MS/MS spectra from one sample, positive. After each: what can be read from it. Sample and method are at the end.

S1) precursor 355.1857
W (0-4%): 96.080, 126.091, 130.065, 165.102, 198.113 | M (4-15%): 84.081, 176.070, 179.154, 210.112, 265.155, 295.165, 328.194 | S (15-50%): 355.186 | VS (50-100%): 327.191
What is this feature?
The ion is C17H27N2O6+. (p = 0.99). RT = 147 s.
Fragment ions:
  84.081 C5H10N+
  176.070 C10H10NO2+
  179.154 C11H19N2+
  210.112 C11H16NO3+
  265.155 C14H21N2O3+ (loss of C3H6O3)
  295.165 C15H23N2O4+ (loss of C2H4O2)
  327.191 C16H27N2O5+ (loss of CO)
  355.186 C17H27N2O6+ (precursor)

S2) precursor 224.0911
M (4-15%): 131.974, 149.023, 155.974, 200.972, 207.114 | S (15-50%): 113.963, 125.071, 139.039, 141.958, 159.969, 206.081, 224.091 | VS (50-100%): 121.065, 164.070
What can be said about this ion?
The ion is C11H14NO4+. (p = 0.98). RT = 147 s.
Fragment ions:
  121.065 C8H9O+
  139.039 C7H7O3+ (loss of C4H7NO)
  149.023 C8H5O3+ (loss of C3H9NO)
  164.070 C9H10NO2+ (loss of C2H4O2)
  206.081 C11H12NO3+ (loss of H2O)
  224.091 C11H14NO4+ (precursor)

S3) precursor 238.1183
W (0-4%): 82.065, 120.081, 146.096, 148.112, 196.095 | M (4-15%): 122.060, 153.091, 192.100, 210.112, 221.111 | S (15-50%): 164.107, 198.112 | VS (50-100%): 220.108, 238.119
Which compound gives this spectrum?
Ion formula probably C11H16N3O3+. (p = 0.51). RT = 150 s.
Fragment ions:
  122.060 C7H8NO+
  153.091 C9H13O2+ (loss of C2H3N3O)
  164.107 C10H14NO+ (loss of CH2N2O2)
  198.112 C10H16NO3+ (loss of CN2)
  220.108 C11H14N3O2+ (loss of H2O)
  238.119 C11H16N3O3+ (precursor)

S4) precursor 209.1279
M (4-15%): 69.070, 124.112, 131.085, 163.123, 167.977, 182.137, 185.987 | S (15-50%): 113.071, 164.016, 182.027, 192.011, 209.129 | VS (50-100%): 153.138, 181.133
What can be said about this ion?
The ion is C11H17N2O2+. (p = 0.96). RT = 151 s.
Fragment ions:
  69.070 C5H9+
  113.071 C5H9N2O+ (loss of C6H8O)
  124.112 C8H14N+ (loss of C3H3NO2)
  131.085 C10H11+ (loss of CH6N2O2)
  153.138 C9H17N2+ (loss of C2O2)
  163.123 C10H15N2+ (loss of CH2O2)
  181.133 C10H17N2O+ (loss of CO)
  209.129 C11H17N2O2+ (precursor)

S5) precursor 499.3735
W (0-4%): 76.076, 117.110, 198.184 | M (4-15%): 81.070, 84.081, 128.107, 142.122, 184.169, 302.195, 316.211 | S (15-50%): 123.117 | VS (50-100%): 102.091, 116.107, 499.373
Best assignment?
C27H51N2O6+; most likely C27H50N2O6 as [M+H]+. No structure assigned. (p = 0.97). RT = 151 s.
Fragment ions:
  81.070 C6H9+
  84.081 C5H10N+
  102.091 C5H12NO+
  116.107 C6H14NO+
  123.117 C9H15+
  128.107 C7H14NO+
  142.122 C8H16NO+
  184.169 C11H22NO+
  302.195 C15H28NO5+
  316.211 C16H30NO5+
  499.373 C27H51N2O6+ (precursor)

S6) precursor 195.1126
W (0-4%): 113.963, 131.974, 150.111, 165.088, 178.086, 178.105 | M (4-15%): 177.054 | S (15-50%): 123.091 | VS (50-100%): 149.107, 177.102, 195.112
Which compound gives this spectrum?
The ion is C10H15N2O2+. (p = 0.99). RT = 153 s.
Fragment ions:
  123.091 C7H11N2+ (loss of C3H4O2)
  149.107 C9H13N2+ (loss of CH2O2)
  177.102 C10H13N2O+ (loss of H2O)
  178.086 C10H12NO2+ (loss of NH3)
  195.112 C10H15N2O2+ (precursor)
Candidates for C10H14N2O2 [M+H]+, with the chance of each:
  3-ethyl-4-(1H-imidazol-5-ylmethyl)oxolan-2-one, CCC1C(=O)OCC1Cc1cnc[nH]1: 0.11
  Laccarin, CC(O)=C1C(O)=NC2C1=NCCC2C: 0.07
  3-(4,5,6,7-tetrahydro-1H-benzimidazol-2-yl)propanoic acid, O=C(O)CCc1nc2c([nH]1)CCCC2: 0.04
  none of these: 0.78

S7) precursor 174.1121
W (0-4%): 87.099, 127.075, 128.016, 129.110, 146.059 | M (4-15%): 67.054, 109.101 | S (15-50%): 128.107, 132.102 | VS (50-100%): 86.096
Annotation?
N-acetyl-l-leucine, C8H15NO3, [M+H]+, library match (level 2). SMILES CC(=O)NC(CC(C)C)C(=O)O Could also be N-Acetyl-D-allo-isoleucine (CCC(C)C(N=C(C)O)C(=O)O). RT = 154 s.
Fragment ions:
  86.096 C5H12N+ (loss of C3H4O3)
  128.107 C7H14NO+ (loss of CH2O2)
  132.102 C6H14NO2+ (loss of C2H2O)

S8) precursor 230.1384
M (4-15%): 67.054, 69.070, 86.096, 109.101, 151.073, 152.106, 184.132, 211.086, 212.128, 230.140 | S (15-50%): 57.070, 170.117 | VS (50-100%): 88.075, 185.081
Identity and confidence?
The ion is C11H20NO4+. (p = 1.00). RT = 155 s.
Fragment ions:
  57.070 C4H9+
  67.054 C5H7+
  69.070 C5H9+
  109.101 C8H13+
  152.106 C9H14NO+ (loss of C2H6O3)
  170.117 C9H16NO2+ (loss of C2H4O2)
  184.132 C10H18NO2+ (loss of CH2O2)
  185.081 C9H13O4+ (loss of C2H7N)
  212.128 C11H18NO3+ (loss of H2O)
  230.140 C11H20NO4+ (precursor)

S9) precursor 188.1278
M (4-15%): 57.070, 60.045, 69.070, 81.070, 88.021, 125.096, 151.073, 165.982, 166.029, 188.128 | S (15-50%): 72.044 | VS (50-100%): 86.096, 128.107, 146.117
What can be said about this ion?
Level 3: related to the [M+H]+ ion of N-(5-acetamidopentyl)acetamide, CC(=O)NCCCCCNC(C)=O, with +O -HN (+0.9840 Da). Ion C9H18NO3+, neutral C9H17NO3. Treat the relationship as a lead only. RT = 158 s.
Fragment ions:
  60.045 C2H6NO+
  69.070 C5H9+
  72.044 C3H6NO+
  86.096 C5H12N+
  128.107 C7H14NO+ (loss of C2H4O2)
  146.117 C7H16NO2+ (loss of C2H2O)
  188.128 C9H18NO3+ (precursor)

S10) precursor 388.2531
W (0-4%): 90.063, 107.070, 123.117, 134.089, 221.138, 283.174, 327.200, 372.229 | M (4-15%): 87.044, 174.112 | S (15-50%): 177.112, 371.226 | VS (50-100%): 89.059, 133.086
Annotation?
[M+NH4]+ of C16H34O9: Octaethylene glycol, OCCOCCOCCOCCOCCOCCOCCOCCO. Likely class: Organooxygen compounds. (p = 0.90). RT = 162 s.
Fragment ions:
  87.044 C4H7O2+
  89.059 C4H9O2+ (*CCOCCO)
  174.112 C8H16NO3+
  177.112 C8H17O4+ (*CCOCCOCCOCCO)
  371.226 C16H35O9+ (loss of NH3)
Candidates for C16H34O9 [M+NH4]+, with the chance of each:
  Octaethylene glycol, OCCOCCOCCOCCOCCOCCOCCOCCO: 0.90
  none of these: 0.10

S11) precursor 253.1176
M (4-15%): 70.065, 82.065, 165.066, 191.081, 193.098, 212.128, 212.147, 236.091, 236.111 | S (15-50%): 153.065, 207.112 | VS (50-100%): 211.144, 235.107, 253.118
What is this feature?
The ion is C12H17N2O4+. (p = 0.99). RT = 163 s.
Fragment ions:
  70.065 C4H8N+
  82.065 C5H8N+
  153.065 C7H9N2O2+
  165.066 C8H9N2O2+ (loss of C4H8O2)
  191.081 C10H11N2O2+ (loss of C2H6O2)
  193.098 C10H13N2O2+ (loss of C2H4O2)
  207.112 C11H15N2O2+ (loss of CH2O2)
  235.107 C12H15N2O3+ (loss of H2O)
  236.091 C12H14NO4+ (loss of NH3)
  253.118 C12H17N2O4+ (precursor)

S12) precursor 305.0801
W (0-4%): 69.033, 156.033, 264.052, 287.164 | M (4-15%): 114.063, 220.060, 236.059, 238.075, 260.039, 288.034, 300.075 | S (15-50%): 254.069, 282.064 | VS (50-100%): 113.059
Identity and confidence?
Unknown. RT = 165 s

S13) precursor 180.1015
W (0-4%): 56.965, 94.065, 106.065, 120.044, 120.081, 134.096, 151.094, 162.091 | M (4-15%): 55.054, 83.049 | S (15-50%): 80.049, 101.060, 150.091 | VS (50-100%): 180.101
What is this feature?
The ion is C10H14NO2+. (p = 1.00). RT = 165 s.
Fragment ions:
  55.054 C4H7+
  80.049 C5H6N+
  83.049 C5H7O+ (loss of C5H7NO)
  94.065 C6H8N+ (loss of C4H6O2)
  101.060 C5H9O2+ (loss of C5H5N)
  106.065 C7H8N+ (loss of C3H6O2)
  120.044 C7H6NO+ (loss of C3H8O)
  120.081 C8H10N+ (loss of C2H4O2)
  134.096 C9H12N+ (loss of CH2O2)
  150.091 C9H12NO+ (loss of CH2O)
  162.091 C10H12NO+ (loss of H2O)
  180.101 C10H14NO2+ (precursor)

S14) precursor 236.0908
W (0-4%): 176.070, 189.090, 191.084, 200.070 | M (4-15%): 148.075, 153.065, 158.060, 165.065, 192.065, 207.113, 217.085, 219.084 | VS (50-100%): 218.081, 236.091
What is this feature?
The ion is C12H14NO4+. (p = 0.98). RT = 166 s.
Fragment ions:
  148.075 C9H10NO+ (loss of C3H4O3)
  158.060 C10H8NO+ (loss of C2H6O3)
  176.070 C10H10NO2+ (loss of C2H4O2)
  192.065 C10H10NO3+ (loss of C2H4O)
  200.070 C12H10NO2+ (loss of 2 H2O)
  218.081 C12H12NO3+ (loss of H2O)
  236.091 C12H14NO4+ (precursor)

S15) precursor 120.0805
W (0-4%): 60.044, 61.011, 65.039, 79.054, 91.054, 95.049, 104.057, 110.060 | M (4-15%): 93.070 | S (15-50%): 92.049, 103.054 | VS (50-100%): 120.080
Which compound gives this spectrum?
The ion is C8H10N+. (p = 1.00). RT = 168 s.
Fragment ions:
  65.039 C5H5+ (loss of C3H5N)
  79.054 C6H7+ (loss of C2H3N)
  91.054 C7H7+ (loss of CH3N)
  92.049 C6H6N+ (loss of C2H4)
  93.070 C7H9+ (loss of HCN)
  103.054 C8H7+ (loss of NH3)
  120.080 C8H10N+ (precursor)

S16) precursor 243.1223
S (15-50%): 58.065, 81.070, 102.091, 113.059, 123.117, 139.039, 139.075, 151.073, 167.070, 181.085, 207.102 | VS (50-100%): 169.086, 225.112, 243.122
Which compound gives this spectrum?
C12H19O5+; most likely C12H18O5 as [M+H]+. No structure assigned. (p = 0.98). RT = 168 s.
Fragment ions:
  81.070 C6H9+
  113.059 C6H9O2+
  123.117 C9H15+
  139.039 C7H7O3+
  139.075 C8H11O2+
  167.070 C9H11O3+ (loss of C3H8O2)
  169.086 C9H13O3+ (loss of C3H6O2)
  181.085 C10H13O3+ (loss of C2H6O2)
  207.102 C12H15O3+ (loss of 2 H2O)
  225.112 C12H17O4+ (loss of H2O)
  243.122 C12H19O5+ (precursor)

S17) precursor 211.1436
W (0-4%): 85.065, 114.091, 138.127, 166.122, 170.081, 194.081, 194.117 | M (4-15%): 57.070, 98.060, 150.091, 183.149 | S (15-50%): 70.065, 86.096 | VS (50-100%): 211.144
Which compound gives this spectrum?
The ion is C11H19N2O2+. (p = 1.00). RT = 170 s.
Fragment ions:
  57.070 C4H9+
  70.065 C4H8N+
  85.065 C5H9O+
  86.096 C5H12N+
  98.060 C5H8NO+
  114.091 C6H12NO+ (loss of C5H7NO)
  138.127 C9H16N+ (loss of C2H3NO2)
  150.091 C9H12NO+ (loss of C2H7NO)
  166.122 C10H16NO+ (loss of CH3NO)
  183.149 C10H19N2O+ (loss of CO)
  194.117 C11H16NO2+ (loss of NH3)
  211.144 C11H19N2O2+ (precursor)

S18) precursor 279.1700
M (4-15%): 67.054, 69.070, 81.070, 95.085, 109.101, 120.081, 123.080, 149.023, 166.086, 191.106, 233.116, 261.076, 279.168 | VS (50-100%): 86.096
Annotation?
C15H23N2O3+; most likely C15H22N2O3 as [M+H]+. No structure assigned. Likely class: Carboxylic acids and derivatives. (p = 0.99). RT = 170 s.
Fragment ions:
  67.054 C5H7+
  69.070 C5H9+
  81.070 C6H9+
  86.096 C5H12N+
  95.085 C7H11+
  109.101 C8H13+
  120.081 C8H10N+
  123.080 C8H11O+
  149.023 C8H5O3+
  166.086 C9H12NO2+
  191.106 C12H15O2+ (loss of C3H8N2O)
  233.116 C14H17O3+ (loss of CH6N2)
  279.168 C15H23N2O3+ (precursor)
Candidates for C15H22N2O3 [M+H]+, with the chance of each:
  H-Leu-Phe-OH, CC(C)CC(N)C(=O)NC(Cc1ccccc1)C(=O)O: 0.22
  H-Ile-Phe, CCC(C)C(N)C(=O)NC(Cc1ccccc1)C(=O)O: 0.10
  none of these: 0.68

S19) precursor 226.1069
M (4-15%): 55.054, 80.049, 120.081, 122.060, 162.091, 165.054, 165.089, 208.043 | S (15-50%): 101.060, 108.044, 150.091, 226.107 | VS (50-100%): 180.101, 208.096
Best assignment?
The ion is C11H16NO4+. (p = 1.00). RT = 171 s.
Fragment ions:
  55.054 C4H7+
  80.049 C5H6N+
  101.060 C5H9O2+
  108.044 C6H6NO+
  120.081 C8H10N+
  122.060 C7H8NO+
  150.091 C9H12NO+ (loss of C2H4O3)
  162.091 C10H12NO+ (loss of CH2O2 + H2O)
  165.054 C9H9O3+ (loss of C2H7NO)
  180.101 C10H14NO2+ (loss of CH2O2)
  208.096 C11H14NO3+ (loss of H2O)
  226.107 C11H16NO4+ (precursor)

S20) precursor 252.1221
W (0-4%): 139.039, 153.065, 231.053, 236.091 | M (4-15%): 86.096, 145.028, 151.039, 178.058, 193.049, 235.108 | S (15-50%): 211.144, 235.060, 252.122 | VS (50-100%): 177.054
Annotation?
The ion is C13H18NO4+. Likely class: Cinnamic acids and derivatives. (p = 0.97). RT = 172 s.
Fragment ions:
  86.096 C5H12N+
  151.039 C8H7O3+
  177.054 C10H9O3+ (loss of C3H9NO)
  193.049 C10H9O4+ (loss of C3H9N)
  252.122 C13H18NO4+ (precursor)

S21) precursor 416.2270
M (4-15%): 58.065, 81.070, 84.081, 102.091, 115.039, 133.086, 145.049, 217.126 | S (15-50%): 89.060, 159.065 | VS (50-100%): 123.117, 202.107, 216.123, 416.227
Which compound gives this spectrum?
C20H34NO8+; most likely C20H33NO8 as [M+H]+. No structure assigned. (p = 0.96). RT = 173 s.
Fragment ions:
  58.065 C3H8N+
  81.070 C6H9+
  84.081 C5H10N+
  89.060 C4H9O2+
  102.091 C5H12NO+
  115.039 C5H7O3+
  123.117 C9H15+
  145.049 C6H9O4+
  159.065 C7H11O4+
  202.107 C9H16NO4+
  216.123 C10H18NO4+
  416.227 C20H34NO8+ (precursor)

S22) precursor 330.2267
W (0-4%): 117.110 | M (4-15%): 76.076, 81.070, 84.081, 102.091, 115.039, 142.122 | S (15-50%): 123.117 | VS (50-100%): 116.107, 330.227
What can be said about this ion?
C17H32NO5+; most likely C17H31NO5 as [M+H]+. No structure assigned. Likely class: Fatty Acyls. (p = 0.97). RT = 173 s.
Fragment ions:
  76.076 C3H10NO+
  81.070 C6H9+
  84.081 C5H10N+
  102.091 C5H12NO+
  115.039 C5H7O3+
  116.107 C6H14NO+
  123.117 C9H15+
  142.122 C8H16NO+
  330.227 C17H32NO5+ (precursor)
Candidates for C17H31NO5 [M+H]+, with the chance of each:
  COCCN1C(C)(C)CC(OC(=O)CCCC(=O)O)CC1(C)C (in silico): 0.09
  COCCN1C(C)(C)CC(OC(=O)CCC(=O)OC)CC1(C)C (in silico): 0.06
  none of these: 0.85

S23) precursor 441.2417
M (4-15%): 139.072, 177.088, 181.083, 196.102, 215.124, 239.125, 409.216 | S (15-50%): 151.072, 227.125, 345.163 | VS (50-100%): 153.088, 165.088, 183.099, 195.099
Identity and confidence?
No annotation. RT = 174 s

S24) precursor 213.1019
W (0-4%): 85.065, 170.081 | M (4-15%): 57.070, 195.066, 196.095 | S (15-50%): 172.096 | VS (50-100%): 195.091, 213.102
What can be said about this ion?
C13H13N2O+; most likely C13H12N2O as [M+H]+. No structure assigned. (p = 0.99). RT = 174 s.
Fragment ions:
  195.091 C13H11N2+ (loss of H2O)
  213.102 C13H13N2O+ (precursor)
Candidates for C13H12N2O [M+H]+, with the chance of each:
  Cordysinin C, CC(O)c1nccc2c1[nH]c1ccccc12: 0.16
  2-(9H-beta-Carbolin-1-yl)ethanol, OCCc1nccc2c1[nH]c1ccccc12: 0.10
  none of these: 0.74

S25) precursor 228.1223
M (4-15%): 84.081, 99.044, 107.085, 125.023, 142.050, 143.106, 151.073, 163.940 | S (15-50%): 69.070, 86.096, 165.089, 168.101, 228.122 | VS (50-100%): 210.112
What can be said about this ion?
C11H18NO4+; most likely C11H17NO4 as [M+H]+. No structure assigned. (p = 0.75). RT = 175 s.
Fragment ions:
  69.070 C5H9+
  84.081 C5H10N+
  86.096 C5H12N+
  99.044 C5H7O2+
  107.085 C8H11+
  125.023 C6H5O3+
  142.050 C6H8NO3+ (loss of C5H10O)
  143.106 C8H15O2+ (loss of C3H3NO2)
  168.101 C9H14NO2+ (loss of C2H4O2)
  210.112 C11H16NO3+ (loss of H2O)
  228.122 C11H18NO4+ (precursor)

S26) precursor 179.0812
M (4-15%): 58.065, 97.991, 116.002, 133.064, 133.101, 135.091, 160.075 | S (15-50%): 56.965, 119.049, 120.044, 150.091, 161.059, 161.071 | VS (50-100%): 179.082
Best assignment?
The ion is C9H11N2O2+. (p = 1.00). RT = 176 s.
Fragment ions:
  58.065 C3H8N+
  119.049 C8H7O+ (loss of CH4N2O)
  120.044 C7H6NO+ (loss of C2H5NO)
  135.091 C8H11N2+ (loss of CO2)
  161.071 C9H9N2O+ (loss of H2O)
  179.082 C9H11N2O2+ (precursor)

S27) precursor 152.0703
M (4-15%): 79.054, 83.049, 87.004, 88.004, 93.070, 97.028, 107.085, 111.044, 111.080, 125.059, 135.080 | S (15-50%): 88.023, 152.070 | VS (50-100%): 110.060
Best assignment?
C8H10NO2+; most likely C8H9NO2 as [M+H]+. No structure assigned. (p = 0.90). RT = 177 s.
Fragment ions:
  79.054 C6H7+ (loss of C2H3NO2)
  83.049 C5H7O+ (loss of C3H3NO)
  93.070 C7H9+ (loss of CHNO2)
  97.028 C5H5O2+ (loss of C3H5N)
  110.060 C6H8NO+ (loss of C2H2O)
  111.044 C6H7O2+ (loss of C2H3N)
  125.059 C7H9O2+ (loss of HCN)
  152.070 C8H10NO2+ (precursor)
Candidates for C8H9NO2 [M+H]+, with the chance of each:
  Acetaminophen, CC(=O)Nc1ccc(O)cc1: 0.26
  N-[(E)-2-(furan-3-yl)ethenyl]acetamide, CC(=O)NC=Cc1ccoc1: 0.16
  3-Acetamidophenol, CC(=O)Nc1cccc(O)c1: 0.09
  none of these: 0.49

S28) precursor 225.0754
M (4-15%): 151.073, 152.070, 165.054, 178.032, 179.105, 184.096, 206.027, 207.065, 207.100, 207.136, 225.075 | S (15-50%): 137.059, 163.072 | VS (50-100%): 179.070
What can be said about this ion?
C11H13O5+; most likely C11H12O5 as [M+H]+. No structure assigned. (p = 0.91). RT = 177 s.
Fragment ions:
  137.059 C8H9O2+ (loss of C3H4O3)
  165.054 C9H9O3+ (loss of C2H4O2)
  179.070 C10H11O3+ (loss of CH2O2)
  207.065 C11H11O4+ (loss of H2O)
  225.075 C11H13O5+ (precursor)

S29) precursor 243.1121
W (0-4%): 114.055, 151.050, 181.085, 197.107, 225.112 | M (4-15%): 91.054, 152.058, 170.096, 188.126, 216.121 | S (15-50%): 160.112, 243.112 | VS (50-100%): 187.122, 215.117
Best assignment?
The ion is C14H15N2O2+. (p = 0.99). RT = 179 s.
Fragment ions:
  91.054 C7H7+
  152.058 C7H8N2O2+•
  160.112 C11H14N+ (loss of C3HNO2)
  170.096 C12H12N+ (loss of C2H3NO2)
  187.122 C12H15N2+ (loss of C2O2)
  215.117 C13H15N2O+ (loss of CO)
  243.112 C14H15N2O2+ (precursor)

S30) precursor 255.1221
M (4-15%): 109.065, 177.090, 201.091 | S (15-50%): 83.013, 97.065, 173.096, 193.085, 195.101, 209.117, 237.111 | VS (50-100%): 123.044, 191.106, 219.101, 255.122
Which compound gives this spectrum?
C13H19O5+; most likely C13H18O5 as [M+H]+. No structure assigned. (p = 0.95). RT = 180 s.
Fragment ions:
  83.013 C4H3O2+
  97.065 C6H9O+
  109.065 C7H9O+
  123.044 C7H7O2+
  173.096 C12H13O+ (loss of CH6O4)
  177.090 C11H13O2+ (loss of C2H6O3)
  191.106 C12H15O2+ (loss of CH2O2 + H2O)
  193.085 C11H13O3+ (loss of C2H6O2)
  195.101 C11H15O3+ (loss of C2H4O2)
  201.091 C13H13O2+ (loss of 3 H2O)
  209.117 C12H17O3+ (loss of CH2O2)
  219.101 C13H15O3+ (loss of 2 H2O)
  237.111 C13H17O4+ (loss of H2O)
  255.122 C13H19O5+ (precursor)

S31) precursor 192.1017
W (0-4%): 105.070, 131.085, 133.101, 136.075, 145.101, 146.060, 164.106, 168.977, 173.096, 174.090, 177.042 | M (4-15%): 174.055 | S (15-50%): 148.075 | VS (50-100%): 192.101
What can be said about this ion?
The ion is C11H14NO2+. (p = 1.00). RT = 181 s.
Fragment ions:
  105.070 C8H9+ (loss of C3H5NO2)
  131.085 C10H11+ (loss of CH3NO2)
  136.075 C8H10NO+ (loss of C3H4O)
  146.060 C9H8NO+ (loss of C2H6O)
  148.075 C9H10NO+ (loss of C2H4O)
  164.106 C10H14NO+ (loss of CO)
  192.101 C11H14NO2+ (precursor)

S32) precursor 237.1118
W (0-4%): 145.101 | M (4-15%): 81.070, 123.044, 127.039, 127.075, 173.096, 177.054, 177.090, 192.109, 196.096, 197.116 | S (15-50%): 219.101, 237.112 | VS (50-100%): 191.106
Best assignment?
The ion is C13H17O4+. (p = 1.00) May be an in-source fragment of S30. RT = 181 s.
Fragment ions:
  81.070 C6H9+
  123.044 C7H7O2+
  127.039 C6H7O3+
  127.075 C7H11O2+
  173.096 C12H13O+ (loss of CH2O2 + H2O)
  177.054 C10H9O3+ (loss of C3H8O)
  177.090 C11H13O2+ (loss of C2H4O2)
  191.106 C12H15O2+ (loss of CH2O2)
  219.101 C13H15O3+ (loss of H2O)
  237.112 C13H17O4+ (precursor)

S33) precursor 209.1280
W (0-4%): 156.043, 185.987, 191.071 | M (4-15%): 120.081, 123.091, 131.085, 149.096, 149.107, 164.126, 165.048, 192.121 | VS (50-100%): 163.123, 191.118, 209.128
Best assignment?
The ion is C11H17N2O2+. (p = 0.99). RT = 182 s.
Fragment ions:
  120.081 C8H10N+ (loss of C3H7NO2)
  123.091 C7H11N2+ (loss of C4H6O2)
  131.085 C10H11+ (loss of CH6N2O2)
  149.096 C10H13O+ (loss of CH4N2O)
  149.107 C9H13N2+ (loss of C2H4O2)
  163.123 C10H15N2+ (loss of CH2O2)
  191.118 C11H15N2O+ (loss of H2O)
  209.128 C11H17N2O2+ (precursor)

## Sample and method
Organism or sample type: Alternaria
Acquired on: Q Exactive
Preparation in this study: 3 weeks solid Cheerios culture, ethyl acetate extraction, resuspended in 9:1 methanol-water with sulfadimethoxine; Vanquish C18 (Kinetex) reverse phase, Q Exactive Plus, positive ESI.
Extract: ethyl acetate
Time: 3 weeks
Material: fungal culture extract
Method: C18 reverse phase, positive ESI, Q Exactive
Title: Chemical and Genetic Fungal Diversity
